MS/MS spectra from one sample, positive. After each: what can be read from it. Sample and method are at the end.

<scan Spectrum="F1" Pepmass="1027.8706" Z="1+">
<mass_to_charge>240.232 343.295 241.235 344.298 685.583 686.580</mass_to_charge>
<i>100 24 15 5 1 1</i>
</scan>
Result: No annotation. Elutes at 258 s.

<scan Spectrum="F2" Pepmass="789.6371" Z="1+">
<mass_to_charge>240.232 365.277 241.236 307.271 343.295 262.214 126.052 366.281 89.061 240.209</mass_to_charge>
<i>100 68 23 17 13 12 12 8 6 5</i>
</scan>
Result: Not annotated. Elutes at 258 s.

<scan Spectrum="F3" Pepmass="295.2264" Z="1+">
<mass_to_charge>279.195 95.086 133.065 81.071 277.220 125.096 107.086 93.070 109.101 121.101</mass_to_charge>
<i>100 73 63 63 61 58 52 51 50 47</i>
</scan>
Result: C18H31O3+; most likely C18H30O3 as [M+H]+. No structure assigned. Confidence 0.90. Elutes at 268 s.
Annotated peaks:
  279.195 C17H27O3+ (loss of CH4)
  133.065 C9H9O+
  125.096 C8H13O+
  121.101 C9H13+
  109.101 C8H13+
  107.086 C8H11+
  95.086 C7H11+
  93.070 C7H9+
  81.071 C6H9+

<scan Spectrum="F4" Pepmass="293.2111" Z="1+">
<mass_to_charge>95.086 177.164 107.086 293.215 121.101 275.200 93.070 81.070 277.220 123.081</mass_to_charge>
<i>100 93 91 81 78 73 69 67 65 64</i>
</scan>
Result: Not annotated. Elutes at 270 s.

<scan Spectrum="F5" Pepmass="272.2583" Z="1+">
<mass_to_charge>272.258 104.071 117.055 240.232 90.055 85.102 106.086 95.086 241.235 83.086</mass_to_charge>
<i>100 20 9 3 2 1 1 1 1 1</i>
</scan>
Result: Ion formula C16H34NO2+; adduct and structure open. Confidence 1.00. Elutes at 275 s.
Annotated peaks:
  272.258 C16H34NO2+ precursor
  240.232 C15H30NO+ (loss of CH4O)
  95.086 C7H11+
  85.102 C6H13+

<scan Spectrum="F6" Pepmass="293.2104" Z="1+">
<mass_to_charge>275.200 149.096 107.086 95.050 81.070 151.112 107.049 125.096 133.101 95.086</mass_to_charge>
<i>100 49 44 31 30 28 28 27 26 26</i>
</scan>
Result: Ion formula C18H29O3+; adduct and structure open. Confidence 1.00. Elutes at 276 s.
Annotated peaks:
  275.200 C18H27O2+ (loss of H2O)
  151.112 C10H15O+
  149.096 C10H13O+
  133.101 C10H13+
  125.096 C8H13O+
  107.086 C8H11+
  107.049 C7H7O+
  95.086 C7H11+
  95.050 C6H7O+
  81.070 C6H9+

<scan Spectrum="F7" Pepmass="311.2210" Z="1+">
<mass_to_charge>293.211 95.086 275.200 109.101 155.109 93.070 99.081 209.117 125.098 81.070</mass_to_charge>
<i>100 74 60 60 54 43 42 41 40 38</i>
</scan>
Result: Ion formula C18H31O4+; adduct and structure open. Confidence 1.00. Elutes at 277 s.
Annotated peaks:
  293.211 C18H29O3+ (loss of H2O)
  275.200 C18H27O2+ (loss of 2 H2O)
  209.117 C12H17O3+
  109.101 C8H13+
  99.081 C6H11O+
  95.086 C7H11+
  93.070 C7H9+
  81.070 C6H9+

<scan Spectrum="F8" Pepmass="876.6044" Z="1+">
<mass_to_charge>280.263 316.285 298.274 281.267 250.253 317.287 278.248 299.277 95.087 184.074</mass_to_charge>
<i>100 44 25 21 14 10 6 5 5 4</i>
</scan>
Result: Not annotated. Elutes at 279 s.

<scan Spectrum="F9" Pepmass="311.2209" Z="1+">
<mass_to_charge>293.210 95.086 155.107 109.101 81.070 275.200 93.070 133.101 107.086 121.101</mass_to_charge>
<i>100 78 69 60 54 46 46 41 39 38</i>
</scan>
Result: Ion formula C18H31O4+; adduct and structure open. Confidence 1.00. Elutes at 283 s.
Annotated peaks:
  293.210 C18H29O3+ (loss of H2O)
  275.200 C18H27O2+ (loss of 2 H2O)
  155.107 C9H15O2+
  133.101 C10H13+
  121.101 C9H13+
  109.101 C8H13+
  107.086 C8H11+
  95.086 C7H11+
  93.070 C7H9+
  81.070 C6H9+

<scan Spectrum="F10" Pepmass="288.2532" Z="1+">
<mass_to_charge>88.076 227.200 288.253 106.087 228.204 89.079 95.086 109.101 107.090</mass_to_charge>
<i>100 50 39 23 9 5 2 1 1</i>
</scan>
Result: Level 2: Lauryl diethanolamide | C16H33NO3 | [M+H]+ | CCCCCCCCCCCC(=O)N(CCO)CCO Chain isomers are possible. (Lipids and lipid-like molecules / Fatty Acyls). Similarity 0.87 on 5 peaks. Elutes at 283 s.
Annotated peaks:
  288.253 C16H34NO3+ precursor
  227.200 C14H27O2+ (loss of C2H7NO)
  109.101 C8H13+
  106.087 C4H12NO2+
  95.086 C7H11+
  88.076 C4H10NO+

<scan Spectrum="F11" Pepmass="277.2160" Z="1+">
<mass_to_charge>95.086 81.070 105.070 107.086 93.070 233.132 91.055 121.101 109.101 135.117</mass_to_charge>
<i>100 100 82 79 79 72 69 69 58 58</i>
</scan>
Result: Unassigned. Elutes at 285 s.

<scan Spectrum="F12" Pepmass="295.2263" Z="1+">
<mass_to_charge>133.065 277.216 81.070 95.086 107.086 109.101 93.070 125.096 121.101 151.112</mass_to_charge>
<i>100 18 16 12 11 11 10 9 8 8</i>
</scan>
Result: C18H31O3+; most likely C18H30O3 as [M+H]+. No structure assigned. Confidence 0.92. Elutes at 288 s.
Annotated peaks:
  277.216 C18H29O2+ (loss of H2O)
  151.112 C10H15O+
  133.065 C9H9O+
  125.096 C8H13O+
  121.101 C9H13+
  109.101 C8H13+
  107.086 C8H11+
  95.086 C7H11+
  93.070 C7H9+
  81.070 C6H9+

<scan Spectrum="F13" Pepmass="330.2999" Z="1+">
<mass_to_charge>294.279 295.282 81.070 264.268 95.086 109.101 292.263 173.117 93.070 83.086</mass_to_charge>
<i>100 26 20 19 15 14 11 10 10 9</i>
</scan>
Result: C19H40NO3+; most likely C19H39NO3 as [M+H]+. No structure assigned. Confidence 0.92. Elutes at 289 s.
Annotated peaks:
  294.279 C19H36NO+ (loss of 2 H2O)
  264.268 C18H34N+ (loss of CH6O3)
  173.117 C9H17O3+
  109.101 C8H13+
  95.086 C7H11+
  93.070 C7H9+
  83.086 C6H11+
  81.070 C6H9+
Possible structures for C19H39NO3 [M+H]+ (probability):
  Penaresidin A, CCC(C)C(O)CCCCCCCCCCC1NC(CO)C1O (5%)
  CCC(C)CC(O)CCCCCCCCCC1NC(CO)C1O (3%)
  something else (92%)

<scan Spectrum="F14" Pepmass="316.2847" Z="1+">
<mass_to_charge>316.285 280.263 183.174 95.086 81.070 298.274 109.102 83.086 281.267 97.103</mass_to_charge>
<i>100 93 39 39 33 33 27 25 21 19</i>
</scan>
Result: Ion formula C18H38NO3+; adduct and structure open. Confidence 1.00. Elutes at 290 s.
Annotated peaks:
  316.285 C18H38NO3+ precursor
  298.274 C18H36NO2+ (loss of H2O)
  280.263 C18H34NO+ (loss of 2 H2O)
  183.174 C12H23O+
  109.102 C8H13+
  95.086 C7H11+
  83.086 C6H11+
  81.070 C6H9+

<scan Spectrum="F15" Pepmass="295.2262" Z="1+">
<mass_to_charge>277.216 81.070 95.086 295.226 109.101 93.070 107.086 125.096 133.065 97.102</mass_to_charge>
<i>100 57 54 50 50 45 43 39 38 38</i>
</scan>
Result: Ion formula C18H31O3+; adduct and structure open. Confidence 1.00. Elutes at 294 s.
Annotated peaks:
  295.226 C18H31O3+ precursor
  277.216 C18H29O2+ (loss of H2O)
  133.065 C9H9O+
  125.096 C8H13O+
  109.101 C8H13+
  107.086 C8H11+
  97.102 C7H13+
  95.086 C7H11+
  93.070 C7H9+
  81.070 C6H9+

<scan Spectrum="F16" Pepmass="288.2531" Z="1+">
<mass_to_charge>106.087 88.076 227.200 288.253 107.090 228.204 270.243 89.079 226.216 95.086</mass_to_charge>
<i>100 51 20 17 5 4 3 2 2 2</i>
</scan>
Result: Ion formula C16H34NO3+; adduct and structure open. Likely class: Fatty Acyls. Confidence 1.00. Elutes at 296 s.
Annotated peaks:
  288.253 C16H34NO3+ precursor
  227.200 C14H27O2+ (loss of C2H7NO)
  106.087 C4H12NO2+
  88.076 C4H10NO+

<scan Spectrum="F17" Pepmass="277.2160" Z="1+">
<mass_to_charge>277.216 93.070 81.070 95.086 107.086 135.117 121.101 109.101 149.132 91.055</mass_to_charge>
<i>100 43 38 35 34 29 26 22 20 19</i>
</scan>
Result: Ion formula C18H29O2+; adduct and structure open. Confidence 1.00. Elutes at 297 s.
Annotated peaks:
  277.216 C18H29O2+ precursor
  149.132 C11H17+
  135.117 C10H15+
  121.101 C9H13+
  109.101 C8H13+
  107.086 C8H11+
  95.086 C7H11+
  93.070 C7H9+
  91.055 C7H7+
  81.070 C6H9+

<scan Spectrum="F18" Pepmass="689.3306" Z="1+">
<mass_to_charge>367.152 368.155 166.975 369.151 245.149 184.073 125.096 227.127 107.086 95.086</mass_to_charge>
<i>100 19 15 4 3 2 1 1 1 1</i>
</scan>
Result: Unassigned. Elutes at 298 s.

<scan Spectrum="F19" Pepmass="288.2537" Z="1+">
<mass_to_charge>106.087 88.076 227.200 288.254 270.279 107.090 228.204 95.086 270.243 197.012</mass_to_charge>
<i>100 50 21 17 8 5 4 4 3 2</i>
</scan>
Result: [M+H]+ of Lauryl diethanolamide (C16H33NO3); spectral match. C(CO)N(CCO)C(=O)CCCCCCCCCCC The spectrum does not place double bonds or branches. (Lipids and lipid-like molecules / Fatty Acyls). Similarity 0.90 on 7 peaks. Elutes at 302 s.
Annotated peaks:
  288.254 C16H34NO3+ precursor
  270.243 C16H32NO2+ (loss of H2O)
  227.200 C14H27O2+ (loss of C2H7NO)
  106.087 C4H12NO2+
  95.086 C7H11+
  88.076 C4H10NO+

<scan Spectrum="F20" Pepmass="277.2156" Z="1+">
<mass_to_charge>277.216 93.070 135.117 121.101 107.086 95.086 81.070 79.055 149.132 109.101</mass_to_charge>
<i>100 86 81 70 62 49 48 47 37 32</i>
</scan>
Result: Ion formula C18H29O2+; adduct and structure open. Confidence 1.00. Elutes at 307 s.
Annotated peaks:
  277.216 C18H29O2+ precursor
  149.132 C11H17+
  135.117 C10H15+
  121.101 C9H13+
  109.101 C8H13+
  107.086 C8H11+
  95.086 C7H11+
  93.070 C7H9+
  81.070 C6H9+
  79.055 C6H7+

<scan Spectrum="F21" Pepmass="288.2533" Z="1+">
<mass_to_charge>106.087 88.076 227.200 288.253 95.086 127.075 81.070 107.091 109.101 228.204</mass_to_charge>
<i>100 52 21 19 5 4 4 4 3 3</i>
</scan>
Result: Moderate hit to Lauryl diethanolamide, C(CCCCCCC)CCCC(=O)N(CCO)CCO; C16H33NO3 as [M+H]+. The formula is firmer than the structure. Chain, branch and double-bond positions are not determined. Compound class: Fatty Acyls. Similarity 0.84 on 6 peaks. Elutes at 307 s.
Annotated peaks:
  288.253 C16H34NO3+ precursor
  227.200 C14H27O2+ (loss of C2H7NO)
  109.101 C8H13+
  106.087 C4H12NO2+
  95.086 C7H11+
  88.076 C4H10NO+
  81.070 C6H9+

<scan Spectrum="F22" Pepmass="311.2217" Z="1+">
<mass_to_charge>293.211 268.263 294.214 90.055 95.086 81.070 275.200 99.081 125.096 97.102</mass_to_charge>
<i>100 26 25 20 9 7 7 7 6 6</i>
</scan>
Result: Ion formula C18H31O4+; adduct and structure open. Confidence 1.00. Elutes at 308 s.
Annotated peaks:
  293.211 C18H29O3+ (loss of H2O)
  275.200 C18H27O2+ (loss of 2 H2O)
  125.096 C8H13O+
  99.081 C6H11O+
  97.102 C7H13+
  95.086 C7H11+
  81.070 C6H9+

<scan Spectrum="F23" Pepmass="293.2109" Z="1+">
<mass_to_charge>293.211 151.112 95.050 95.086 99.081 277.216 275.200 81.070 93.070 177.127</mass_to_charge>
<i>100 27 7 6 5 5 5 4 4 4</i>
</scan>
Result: Ion formula C18H29O3+; adduct and structure open. Confidence 1.00. Possibly an in-source product of F22. Elutes at 309 s.
Annotated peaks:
  293.211 C18H29O3+ precursor
  275.200 C18H27O2+ (loss of H2O)
  177.127 C12H17O+
  151.112 C10H15O+
  99.081 C6H11O+
  95.086 C7H11+
  95.050 C6H7O+
  93.070 C7H9+
  81.070 C6H9+

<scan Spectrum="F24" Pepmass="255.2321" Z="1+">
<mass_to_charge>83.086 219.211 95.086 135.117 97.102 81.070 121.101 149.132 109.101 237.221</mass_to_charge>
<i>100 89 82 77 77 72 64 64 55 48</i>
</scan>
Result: Ion formula C16H31O2+; adduct and structure open. Likely class: Fatty Acyls. Confidence 1.00. Elutes at 310 s.
Annotated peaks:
  237.221 C16H29O+ (loss of H2O)
  219.211 C16H27+ (loss of 2 H2O)
  135.117 C10H15+
  121.101 C9H13+
  109.101 C8H13+
  97.102 C7H13+
  95.086 C7H11+
  83.086 C6H11+
  81.070 C6H9+

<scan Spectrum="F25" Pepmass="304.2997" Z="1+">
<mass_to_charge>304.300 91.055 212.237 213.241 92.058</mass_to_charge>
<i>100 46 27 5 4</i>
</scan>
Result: Benzododecinium, CCCCCCCCCCCC[N+](C)(C)Cc1ccccc1 or a close isomer (C21H38N, [M]+). Likely class: Benzene and substituted derivatives. Confidence 0.97. Elutes at 317 s.
Annotated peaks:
  304.300 C21H38N+ precursor
  212.237 C14H30N+ (loss of C7H8)
  91.055 C7H7+
Possible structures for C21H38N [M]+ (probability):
  Benzododecinium, CCCCCCCCCCCC[N+](C)(C)Cc1ccccc1 (97%)
  something else (3%)

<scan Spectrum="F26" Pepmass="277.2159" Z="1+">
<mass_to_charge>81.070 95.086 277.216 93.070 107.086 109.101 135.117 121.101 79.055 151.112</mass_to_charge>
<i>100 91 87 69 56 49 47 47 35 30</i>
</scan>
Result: Ion formula C18H29O2+; adduct and structure open. Confidence 1.00. Elutes at 319 s.
Annotated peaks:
  277.216 C18H29O2+ precursor
  151.112 C10H15O+
  135.117 C10H15+
  121.101 C9H13+
  109.101 C8H13+
  107.086 C8H11+
  95.086 C7H11+
  93.070 C7H9+
  81.070 C6H9+
  79.055 C6H7+

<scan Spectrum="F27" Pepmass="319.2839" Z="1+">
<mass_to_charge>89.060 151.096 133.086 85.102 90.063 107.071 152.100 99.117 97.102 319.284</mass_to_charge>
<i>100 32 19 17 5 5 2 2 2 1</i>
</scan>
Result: Formula C18H38O4, ion [M+H]+. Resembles Triethylene Glycol Monododecyl Ether (CCCCCCCCCCCCOCCOCCOCCO) but not peak for peak; possibly an isomer. Chain, branch and double-bond positions are not determined. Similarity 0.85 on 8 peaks. Elutes at 319 s.
Annotated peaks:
  319.284 C18H39O4+ precursor
  151.096 C6H15O4+
  107.071 C4H11O3+
  99.117 C7H15+
  97.102 C7H13+
  85.102 C6H13+

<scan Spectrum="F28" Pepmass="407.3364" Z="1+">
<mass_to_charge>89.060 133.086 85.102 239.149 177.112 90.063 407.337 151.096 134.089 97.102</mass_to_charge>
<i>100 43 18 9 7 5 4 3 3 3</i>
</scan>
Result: Formula C22H46O6, ion [M+H]+. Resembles Laureth-5 (CCCCCCCCCCCCOCCOCCOCCOCCOCCO) but not peak for peak; possibly an isomer. Chain, branch and double-bond positions are not determined. Elutes at 321 s.
Annotated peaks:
  407.337 C22H47O6+ precursor
  239.149 C10H23O6+
  151.096 C6H15O4+
  97.102 C7H13+
  85.102 C6H13+

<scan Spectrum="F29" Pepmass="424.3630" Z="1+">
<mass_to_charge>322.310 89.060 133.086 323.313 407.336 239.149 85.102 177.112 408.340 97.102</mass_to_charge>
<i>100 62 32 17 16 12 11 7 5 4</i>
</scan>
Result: Ion formula C22H50NO6+; adduct and structure open. Likely class: Organooxygen compounds. Confidence 1.00. Elutes at 321 s.
Annotated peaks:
  407.336 C22H47O6+ (loss of NH3)
  322.310 C21H40NO+
  239.149 C10H23O6+
  85.102 C6H13+

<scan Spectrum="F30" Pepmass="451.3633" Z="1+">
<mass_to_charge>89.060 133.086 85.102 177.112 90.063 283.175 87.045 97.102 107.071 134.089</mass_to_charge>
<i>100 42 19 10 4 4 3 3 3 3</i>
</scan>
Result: Ion formula C24H51O7+; adduct and structure open. Likely class: Organooxygen compounds. Confidence 1.00. Elutes at 327 s.
Annotated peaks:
  283.175 C12H27O7+
  85.102 C6H13+

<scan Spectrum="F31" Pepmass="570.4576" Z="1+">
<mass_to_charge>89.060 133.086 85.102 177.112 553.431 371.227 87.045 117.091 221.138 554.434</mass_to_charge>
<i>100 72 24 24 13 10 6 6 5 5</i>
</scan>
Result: Level 3: related to the [M+NH4]+ ion of Polidocanol, CCCCCCCCCCCCOCCOCCOCCOCCOCCOCCOCCOCCOCCO, with -CH2O (-30.0106 Da). 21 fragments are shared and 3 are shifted. Formula C29H60O9, [M+NH4]+. The formula is firmer than the structure. Elutes at 332 s.
Annotated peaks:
  553.431 C29H61O9+ (loss of NH3)
  371.227 C16H35O9+
  221.138 C10H21O5+
  177.112 C8H17O4+
  133.086 C6H13O3+
  117.091 C6H13O2+
  89.060 C4H9O2+
  87.045 C4H7O2+
  85.102 C6H13+

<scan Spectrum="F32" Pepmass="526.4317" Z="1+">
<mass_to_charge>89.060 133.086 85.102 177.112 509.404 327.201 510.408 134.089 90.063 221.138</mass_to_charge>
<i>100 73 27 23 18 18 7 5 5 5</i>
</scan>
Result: C27H60NO8+; most likely C27H56O8 as [M+NH4]+. No structure assigned. Likely class: Organooxygen compounds. Confidence 0.95. Elutes at 332 s.
Annotated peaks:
  509.404 C27H57O8+ (loss of NH3)
  327.201 C14H31O8+
  85.102 C6H13+
Possible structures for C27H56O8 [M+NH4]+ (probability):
  CCCCCCCCCCCCCOCCOCCOCCOCCOCCOCCOCCO (19%)
  CCCCCCCCCCCC(C)OCCOCCOCCOCCOCCOCCOCCO (in silico) (10%)
  something else (71%)

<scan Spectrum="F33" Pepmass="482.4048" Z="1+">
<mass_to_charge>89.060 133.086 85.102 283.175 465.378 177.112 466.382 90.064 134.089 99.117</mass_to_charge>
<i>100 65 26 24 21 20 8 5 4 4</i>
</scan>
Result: C25H56NO7+; most likely C25H52O7 as [M+NH4]+. No structure assigned. Likely class: Organooxygen compounds. Confidence 0.99. Elutes at 334 s.
Annotated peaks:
  465.378 C25H53O7+ (loss of NH3)
  283.175 C12H27O7+
  85.102 C6H13+
Possible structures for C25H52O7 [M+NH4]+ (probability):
  CCCCCCCCCCCCCOCCOCCOCCOCCOCCOCCO (30%)
  CC(C)CCCCCCCCCCOCCOCCOCCOCCOCCOCCO (9%)
  something else (61%)

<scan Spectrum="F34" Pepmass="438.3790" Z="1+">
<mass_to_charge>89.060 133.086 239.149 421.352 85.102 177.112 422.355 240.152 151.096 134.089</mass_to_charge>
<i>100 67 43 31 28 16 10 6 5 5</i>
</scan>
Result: C23H52NO6+; most likely C23H48O6 as [M+NH4]+. No structure assigned. Likely class: Organooxygen compounds. Confidence 0.99. Elutes at 334 s.
Annotated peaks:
  421.352 C23H49O6+ (loss of NH3)
  239.149 C10H23O6+
  151.096 C6H15O4+
  85.102 C6H13+
Possible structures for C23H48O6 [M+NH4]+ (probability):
  2-[2-[2-[2-(2-tridecoxyethoxy)ethoxy]ethoxy]ethoxy]ethanol, CCCCCCCCCCCCCOCCOCCOCCOCCOCCO (30%)
  something else (70%)

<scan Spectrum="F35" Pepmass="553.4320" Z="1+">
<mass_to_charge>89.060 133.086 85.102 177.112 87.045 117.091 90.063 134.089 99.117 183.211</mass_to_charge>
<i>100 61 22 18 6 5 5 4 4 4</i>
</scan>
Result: C29H61O9+; most likely C29H60O9 as [M+H]+. No structure assigned. Confidence 0.94. Elutes at 334 s.
Annotated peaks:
  177.112 C8H17O4+
  133.086 C6H13O3+
  117.091 C6H13O2+
  89.060 C4H9O2+
  87.045 C4H7O2+
  85.102 C6H13+
Possible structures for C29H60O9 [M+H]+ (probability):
  CCCCCCCCCCCCCOCCOCCOCCOCCOCCOCCOCCOCCO (36%)
  CC(C)CCCCCCCCCCOCCOCCOCCOCCOCCOCCOCCOCCO (5%)
  something else (59%)

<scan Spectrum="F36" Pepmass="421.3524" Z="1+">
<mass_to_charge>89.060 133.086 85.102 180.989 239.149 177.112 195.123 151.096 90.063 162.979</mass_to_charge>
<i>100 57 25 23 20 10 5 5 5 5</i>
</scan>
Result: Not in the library, but it fragments like Laureth-5 (CCCCCCCCCCCCOCCOCCOCCOCCOCCO) offset by +14.0157 = +CH2. 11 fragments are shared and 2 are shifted. Formula C23H48O6, [M+H]+. The link is tentative. Co-elutes with F34, which gives this ion as a fragment: possibly formed in the source. Elutes at 336 s.
Annotated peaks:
  239.149 C10H23O6+
  195.123 C8H19O5+
  151.096 C6H15O4+
  85.102 C6H13+

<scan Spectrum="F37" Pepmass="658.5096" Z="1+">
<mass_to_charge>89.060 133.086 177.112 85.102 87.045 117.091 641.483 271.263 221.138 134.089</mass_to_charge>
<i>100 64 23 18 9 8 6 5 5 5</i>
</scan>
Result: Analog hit: Polidocanol | CCCCCCCCCCCCOCCOCCOCCOCCOCCOCCOCCOCCOCCO | [M+NH4]+ | delta +58.0419 | +C3H6O. 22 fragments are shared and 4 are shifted. That gives C33H68O11 ([M+NH4]+). The formula is firmer than the structure. Elutes at 336 s.
Annotated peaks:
  641.483 C33H69O11+ (loss of NH3)
  271.263 C17H35O2+
  221.138 C10H21O5+
  177.112 C8H17O4+
  133.086 C6H13O3+
  117.091 C6H13O2+
  89.060 C4H9O2+
  87.045 C4H7O2+
  85.102 C6H13+

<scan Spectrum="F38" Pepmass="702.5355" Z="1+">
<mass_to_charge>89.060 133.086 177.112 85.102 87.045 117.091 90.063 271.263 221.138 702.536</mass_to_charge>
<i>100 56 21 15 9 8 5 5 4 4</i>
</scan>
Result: C35H76NO12+; most likely C35H72O12 as [M+NH4]+. No structure assigned. Confidence 0.92. Elutes at 338 s.
Annotated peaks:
  702.536 C35H76NO12+ precursor
  271.263 C17H35O2+
  221.138 C10H21O5+
  177.112 C8H17O4+
  133.086 C6H13O3+
  117.091 C6H13O2+
  89.060 C4H9O2+
  87.045 C4H7O2+
  85.102 C6H13+
Possible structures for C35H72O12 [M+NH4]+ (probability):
  CCCCCCCCCCCCCOCCOCCOCCOCCOCCOCCOCCOCCOCCOCCOCCO (30%)
  CC(C)CCCCCCCCCCOCCOCCOCCOCCOCCOCCOCCOCCOCCOCCOCCO (8%)
  something else (62%)

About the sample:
Species: Homo sapiens
MS platform: Q Exactive
Preparation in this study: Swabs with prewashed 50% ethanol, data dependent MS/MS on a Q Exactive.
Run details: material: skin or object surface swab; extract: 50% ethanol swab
Study: MS Group 4 Person 4.1 through 4.4
Repository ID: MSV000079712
